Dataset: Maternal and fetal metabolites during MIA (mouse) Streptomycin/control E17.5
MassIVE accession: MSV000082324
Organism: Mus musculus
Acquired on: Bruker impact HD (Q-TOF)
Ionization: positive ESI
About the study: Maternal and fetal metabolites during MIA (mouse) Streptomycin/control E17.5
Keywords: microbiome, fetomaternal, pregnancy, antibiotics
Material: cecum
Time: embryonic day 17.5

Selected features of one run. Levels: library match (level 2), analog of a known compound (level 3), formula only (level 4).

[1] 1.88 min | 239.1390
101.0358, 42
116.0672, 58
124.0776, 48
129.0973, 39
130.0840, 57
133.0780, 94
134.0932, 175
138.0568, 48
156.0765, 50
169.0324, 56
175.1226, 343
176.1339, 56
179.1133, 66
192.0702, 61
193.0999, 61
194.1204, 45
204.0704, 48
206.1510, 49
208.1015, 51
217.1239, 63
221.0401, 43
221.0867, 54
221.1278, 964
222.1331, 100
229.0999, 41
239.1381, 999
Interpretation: Ion formula C12H19N2O3+; adduct and structure open.
Peaks:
- m/z 239.1381 C12H19N2O3+ precursor
- m/z 221.1278 C12H17N2O2+ (H2O lost)
- m/z 175.1226 C11H15N2+ (CH2O2 + H2O lost)

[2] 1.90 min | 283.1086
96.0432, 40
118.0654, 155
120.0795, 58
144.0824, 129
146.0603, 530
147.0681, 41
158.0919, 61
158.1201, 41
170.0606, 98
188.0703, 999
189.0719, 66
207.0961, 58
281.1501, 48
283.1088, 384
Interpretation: Ion formula C16H15N2O3+; adduct and structure open.
Structure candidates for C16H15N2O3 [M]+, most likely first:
- O=C(O)C(Cc1c[nH]c2ccccc12)[n+]1cccc(O)c1 (in silico) (23%)
- something else (77%)
Peaks:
- m/z 283.1088 C16H15N2O3+ precursor
- m/z 188.0703 C11H10NO2+ (C5H5NO lost)
- m/z 170.0606 C11H8NO+ (C5H7NO2 lost)
- m/z 146.0603 C9H8NO+ (C7H7NO2 lost)
- m/z 118.0654 C8H8N+ (C8H7NO3 lost)

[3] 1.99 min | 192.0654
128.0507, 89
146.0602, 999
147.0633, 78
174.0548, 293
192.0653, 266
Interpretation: Ion formula C10H10NO3+; adduct and structure open. Class: Indoles and derivatives.
Peaks:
- m/z 192.0653 C10H10NO3+ precursor
- m/z 174.0548 C10H8NO2+ (H2O lost)
- m/z 146.0602 C9H8NO+ (CH2O2 lost)

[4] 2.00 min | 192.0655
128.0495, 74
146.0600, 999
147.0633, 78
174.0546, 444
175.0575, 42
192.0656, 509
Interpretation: Ion formula C10H10NO3+; adduct and structure open. Class: Indoles and derivatives.
Peaks:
- m/z 192.0656 C10H10NO3+ precursor
- m/z 174.0546 C10H8NO2+ (H2O lost)
- m/z 146.0600 C9H8NO+ (CH2O2 lost)
- m/z 128.0495 C9H6N+ (CH2O2 + H2O lost)

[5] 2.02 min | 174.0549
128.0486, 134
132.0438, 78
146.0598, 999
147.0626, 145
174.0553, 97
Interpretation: Ion C10H8NO2+, likely [M+H]+ of C10H7NO2; structure open.
Structure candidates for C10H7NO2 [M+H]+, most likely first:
- 2-quinolinecarboxylic acid, O=C(O)c1ccc2ccccc2n1 (31%)
- something else (69%)
Peaks:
- m/z 174.0553 C10H8NO2+ precursor
- m/z 146.0598 C9H8NO+ (CO lost)
- m/z 132.0438 C8H6NO+ (C2H2O lost)
- m/z 128.0486 C9H6N+ (CH2O2 lost)

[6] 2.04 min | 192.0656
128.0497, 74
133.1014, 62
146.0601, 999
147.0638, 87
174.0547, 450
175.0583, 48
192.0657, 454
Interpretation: Ion formula C10H10NO3+; adduct and structure open. Class: Indoles and derivatives.
Peaks:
- m/z 192.0657 C10H10NO3+ precursor
- m/z 174.0547 C10H8NO2+ (H2O lost)
- m/z 146.0601 C9H8NO+ (CH2O2 lost)
- m/z 128.0497 C9H6N+ (CH2O2 + H2O lost)

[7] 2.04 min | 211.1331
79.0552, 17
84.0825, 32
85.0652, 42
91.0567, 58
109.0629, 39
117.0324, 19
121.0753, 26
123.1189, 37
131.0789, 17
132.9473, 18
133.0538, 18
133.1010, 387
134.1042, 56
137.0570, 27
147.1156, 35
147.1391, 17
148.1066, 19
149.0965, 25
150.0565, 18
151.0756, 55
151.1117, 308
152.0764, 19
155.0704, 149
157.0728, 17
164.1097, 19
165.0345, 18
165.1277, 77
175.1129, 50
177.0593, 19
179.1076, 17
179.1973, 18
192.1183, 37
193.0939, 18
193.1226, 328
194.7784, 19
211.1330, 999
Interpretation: [M+H]+ of C12H18O3. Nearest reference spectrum Jasmonic acid, CCC=CCC1C(=O)CCC1CC(=O)O; the fit is partial, so an isomer is as likely. (Lipids and lipid-like molecules > Fatty Acyls).
Peaks:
- m/z 211.1330 C12H19O3+ precursor
- m/z 193.1226 C12H17O2+ (H2O lost)
- m/z 165.1277 C11H17O+ (CH2O2 lost)
- m/z 155.0704 C8H11O3+ (C4H8 lost)
- m/z 151.1117 C10H15O+ (C2H4O2 lost)
- m/z 151.0756 C9H11O2+ (C3H8O lost)
- m/z 133.1010 C10H13+ (C2H6O3 lost)
- m/z 85.0652 C5H9O+ (C7H10O2 lost)

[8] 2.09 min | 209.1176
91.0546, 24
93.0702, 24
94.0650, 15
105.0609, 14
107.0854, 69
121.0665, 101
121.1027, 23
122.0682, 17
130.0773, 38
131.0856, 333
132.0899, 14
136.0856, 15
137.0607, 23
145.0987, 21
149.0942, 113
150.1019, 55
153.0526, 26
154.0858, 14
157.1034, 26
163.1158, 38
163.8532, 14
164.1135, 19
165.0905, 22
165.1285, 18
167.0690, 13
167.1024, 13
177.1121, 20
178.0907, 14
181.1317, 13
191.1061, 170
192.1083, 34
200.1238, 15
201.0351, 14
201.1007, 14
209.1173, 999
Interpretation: Ion formula C12H17O3+; adduct and structure open.
Peaks:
- m/z 209.1173 C12H17O3+ precursor
- m/z 191.1061 C12H15O2+ (H2O lost)
- m/z 165.0905 C10H13O2+ (C2H4O lost)
- m/z 137.0607 C8H9O2+ (C4H8O lost)
- m/z 131.0856 C10H11+ (C2H6O3 lost)
- m/z 130.0773 C10H10+•
- m/z 107.0854 C8H11+ (C4H6O3 lost)
- m/z 93.0702 C7H9+ (C5H8O3 lost)
- m/z 91.0546 C7H7+ (C5H10O3 lost)

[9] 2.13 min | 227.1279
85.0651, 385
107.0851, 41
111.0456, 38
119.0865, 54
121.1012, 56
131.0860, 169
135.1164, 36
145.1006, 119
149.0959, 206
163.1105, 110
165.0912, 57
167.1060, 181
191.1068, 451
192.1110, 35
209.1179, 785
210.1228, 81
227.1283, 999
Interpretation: Formula C12H18O4, ion [M+H]+. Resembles 12-hydroxyjasmonic acid (OC(=O)CC1CCC(=O)C1CC=CCCO) but not peak for peak; possibly an isomer. (Lipids and lipid-like molecules / Fatty Acyls).
Peaks:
- m/z 227.1283 C12H19O4+ precursor
- m/z 209.1179 C12H17O3+ (H2O lost)
- m/z 191.1068 C12H15O2+ (2 H2O lost)
- m/z 167.1060 C10H15O2+ (C2H4O2 lost)
- m/z 165.0912 C10H13O2+ (C2H6O2 lost)
- m/z 149.0959 C10H13O+ (C2H6O3 lost)
- m/z 145.1006 C11H13+ (CH6O4 lost)
- m/z 131.0860 C10H11+ (C2H8O4 lost)
- m/z 119.0865 C9H11+ (C3H8O4 lost)
- m/z 85.0651 C5H9O+ (C7H10O3 lost)

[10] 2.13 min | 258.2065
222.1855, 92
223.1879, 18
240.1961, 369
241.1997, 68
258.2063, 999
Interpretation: Ion C14H28NO3+, likely [M+H]+ of C14H27NO3; structure open.
Structure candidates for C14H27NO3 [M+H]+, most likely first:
- CC1NC(CCCCCCCC(=O)O)CCC1O (21%)
- something else (79%)
Peaks:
- m/z 258.2063 C14H28NO3+ precursor
- m/z 240.1961 C14H26NO2+ (H2O lost)
- m/z 222.1855 C14H24NO+ (2 H2O lost)

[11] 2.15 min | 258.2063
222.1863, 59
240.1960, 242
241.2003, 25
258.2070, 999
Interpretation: Ion C14H28NO3+, likely [M+H]+ of C14H27NO3; structure open.
Structure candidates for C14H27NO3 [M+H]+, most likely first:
- CC1NC(CCCCCCCC(=O)O)CCC1O (21%)
- something else (79%)
Peaks:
- m/z 258.2070 C14H28NO3+ precursor
- m/z 240.1960 C14H26NO2+ (H2O lost)
- m/z 222.1863 C14H24NO+ (2 H2O lost)

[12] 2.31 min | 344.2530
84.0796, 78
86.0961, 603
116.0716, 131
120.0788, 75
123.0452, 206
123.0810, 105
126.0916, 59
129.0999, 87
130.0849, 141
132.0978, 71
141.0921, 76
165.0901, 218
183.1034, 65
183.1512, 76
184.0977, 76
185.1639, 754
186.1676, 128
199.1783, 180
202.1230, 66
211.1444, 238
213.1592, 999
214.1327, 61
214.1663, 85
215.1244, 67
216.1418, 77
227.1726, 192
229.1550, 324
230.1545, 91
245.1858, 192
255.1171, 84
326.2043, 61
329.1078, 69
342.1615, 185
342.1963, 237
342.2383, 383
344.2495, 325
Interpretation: Ion C17H34N3O4+, likely [M+H]+ of C17H33N3O4; structure open.
Peaks:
- m/z 245.1858 C12H25N2O3+ (C5H9NO lost)
- m/z 230.1545 C15H20NO+ (C2H14N2O3 lost)
- m/z 229.1550 C11H21N2O3+ (C6H13NO lost)
- m/z 213.1592 C11H21N2O2+ (C6H13NO2 lost)
- m/z 211.1444 C11H19N2O2+ (C6H15NO2 lost)
- m/z 184.0977 C9H14NO3+ (C8H20N2O lost)
- m/z 126.0916 C7H12NO+
- m/z 123.0810 C8H11O+
- m/z 116.0716 C5H10NO2+
- m/z 86.0961 C5H12N+

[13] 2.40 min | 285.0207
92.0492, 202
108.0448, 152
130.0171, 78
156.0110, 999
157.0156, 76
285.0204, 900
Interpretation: Level 2: Sulfachloropyridazine | C10H9ClN4O2S | [M+H]+ | c1cc(S(=O)(=O)Nc2ccc(Cl)nn2)ccc1N The spectrum does not separate it from Sulfaclozine (Nc1ccc(S(=O)(=O)Nc2cncc(Cl)n2)cc1). Belongs to Benzenoids > Benzene and substituted derivatives.
Peaks:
- m/z 285.0204 C10H10ClN4O2S+ precursor
- m/z 156.0110 C6H6NO2S+ (C4H4ClN3 lost)
- m/z 130.0171 C4H5ClN3+ (C6H5NO2S lost)
- m/z 108.0448 C6H6NO+ (C4H4ClN3OS lost)
- m/z 92.0492 C6H6N+ (C4H4ClN3O2S lost)

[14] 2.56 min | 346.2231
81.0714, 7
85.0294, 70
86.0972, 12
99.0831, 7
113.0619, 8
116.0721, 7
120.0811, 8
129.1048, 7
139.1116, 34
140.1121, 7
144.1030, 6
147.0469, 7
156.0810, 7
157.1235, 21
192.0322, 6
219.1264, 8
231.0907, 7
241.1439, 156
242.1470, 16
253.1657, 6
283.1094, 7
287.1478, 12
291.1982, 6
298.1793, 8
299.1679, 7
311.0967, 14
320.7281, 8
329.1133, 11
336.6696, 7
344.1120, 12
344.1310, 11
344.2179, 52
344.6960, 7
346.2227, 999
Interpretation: Fragments are those of a acylcarnitine. Mass fits CAR 10:1;O2, C17H31NO6, as [M+H]+.
Peaks:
- m/z 346.2227 C17H32NO6+ precursor
- m/z 241.1439 C13H21O4+ (C4H11NO2 lost)
- m/z 156.0810 C11H10N+ (C6H22O6 lost)
- m/z 144.1030 C7H14NO2+
- m/z 139.1116 C9H15O+
- m/z 120.0811 C8H10N+
- m/z 86.0972 C5H12N+
- m/z 85.0294 C4H5O2+

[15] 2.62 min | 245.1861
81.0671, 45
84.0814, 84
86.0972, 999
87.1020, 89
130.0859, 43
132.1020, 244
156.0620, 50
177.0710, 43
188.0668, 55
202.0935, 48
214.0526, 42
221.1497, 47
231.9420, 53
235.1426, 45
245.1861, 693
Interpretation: Ion C12H25N2O3+, likely [M+H]+ of C12H24N2O3; structure open. Class: Carboxylic acids and derivatives.
Structure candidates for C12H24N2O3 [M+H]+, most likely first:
- Leucylleucine, CC(C)CC(N)C(=O)NC(CC(C)C)C(=O)O (10%)
- H-Leu-Ile-OH, CCC(C)C(NC(=O)C(N)CC(C)C)C(=O)O (7%)
- 4-methyl-2-(pentylcarbamoylamino)pentanoic acid, CCCCCNC(=O)NC(CC(C)C)C(=O)O (4%)
- something else (79%)
Peaks:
- m/z 245.1861 C12H25N2O3+ precursor
- m/z 132.1020 C6H14NO2+ (C6H11NO lost)
- m/z 130.0859 C6H12NO2+ (C6H13NO lost)
- m/z 86.0972 C5H12N+ (C7H13NO3 lost)
- m/z 84.0814 C5H10N+ (C7H15NO3 lost)

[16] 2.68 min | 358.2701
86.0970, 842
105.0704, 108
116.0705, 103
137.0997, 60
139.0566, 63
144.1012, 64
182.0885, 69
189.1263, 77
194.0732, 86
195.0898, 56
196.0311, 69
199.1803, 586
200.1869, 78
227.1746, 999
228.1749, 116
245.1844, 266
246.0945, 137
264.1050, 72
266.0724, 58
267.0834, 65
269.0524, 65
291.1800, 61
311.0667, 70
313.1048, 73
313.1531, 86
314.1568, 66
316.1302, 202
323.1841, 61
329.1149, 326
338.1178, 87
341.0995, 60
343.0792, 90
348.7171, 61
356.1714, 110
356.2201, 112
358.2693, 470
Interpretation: Ion formula C18H36N3O4+; adduct and structure open.
Structure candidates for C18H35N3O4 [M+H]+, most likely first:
- Ile-Ile-Ile, CCC(C)C(N)C(=O)NC(C(=O)NC(C(=O)O)C(C)CC)C(C)CC (14%)
- Leu-leu-leu, CC(C)CC(N)C(=O)NC(CC(C)C)C(=O)NC(CC(C)C)C(=O)O (11%)
- Leu-Ile-Ile, CCC(C)C(NC(=O)C(NC(=O)C(N)CC(C)C)C(C)CC)C(=O)O (7%)
- Leu-Leu-Ile, CCC(C)C(NC(=O)C(CC(C)C)NC(=O)C(N)CC(C)C)C(=O)O (6%)
- Ile-Ile-Leu, CCC(C)C(N)C(=O)NC(C(=O)NC(CC(C)C)C(=O)O)C(C)CC (6%)
- something else (56%)
Peaks:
- m/z 358.2693 C18H36N3O4+ precursor
- m/z 228.1749 C16H22N+ (C2H14N2O4 lost)
- m/z 227.1746 C12H23N2O2+ (C6H13NO2 lost)
- m/z 199.1803 C11H23N2O+ (C7H13NO3 lost)
- m/z 144.1012 C7H14NO2+
- m/z 116.0705 C5H10NO2+
- m/z 105.0704 C8H9+
- m/z 86.0970 C5H12N+

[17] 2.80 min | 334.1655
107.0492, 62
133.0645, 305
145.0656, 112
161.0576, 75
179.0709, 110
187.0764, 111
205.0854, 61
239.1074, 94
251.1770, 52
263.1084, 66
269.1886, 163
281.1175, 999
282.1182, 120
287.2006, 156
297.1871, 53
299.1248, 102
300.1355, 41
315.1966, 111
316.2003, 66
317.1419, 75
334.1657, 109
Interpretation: Ion C18H24NO5+, likely [M+NH4]+ of C18H20O5; structure open.
Peaks:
- m/z 334.1657 C18H24NO5+ precursor
- m/z 281.1175 C18H17O3+ (2 H2O + NH3 lost)
- m/z 239.1074 C16H15O2+ (C2H9NO3 lost)
- m/z 205.0854 C12H13O3+ (C6H11NO2 lost)
- m/z 187.0764 C12H11O2+ (C6H13NO3 lost)
- m/z 179.0709 C10H11O3+ (C8H13NO2 lost)
- m/z 145.0656 C10H9O+ (C8H15NO4 lost)
- m/z 133.0645 C9H9O+
- m/z 107.0492 C7H7O+

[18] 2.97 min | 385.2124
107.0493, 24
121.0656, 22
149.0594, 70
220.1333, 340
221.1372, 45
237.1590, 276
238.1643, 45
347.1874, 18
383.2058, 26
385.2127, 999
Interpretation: Ion formula C22H29N2O4+; adduct and structure open.
Peaks:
- m/z 385.2127 C22H29N2O4+ precursor
- m/z 237.1590 C13H21N2O2+ (C9H8O2 lost)
- m/z 220.1333 C13H18NO2+ (C9H11NO2 lost)
- m/z 149.0594 C9H9O2+
- m/z 121.0656 C8H9O+
- m/z 107.0493 C7H7O+
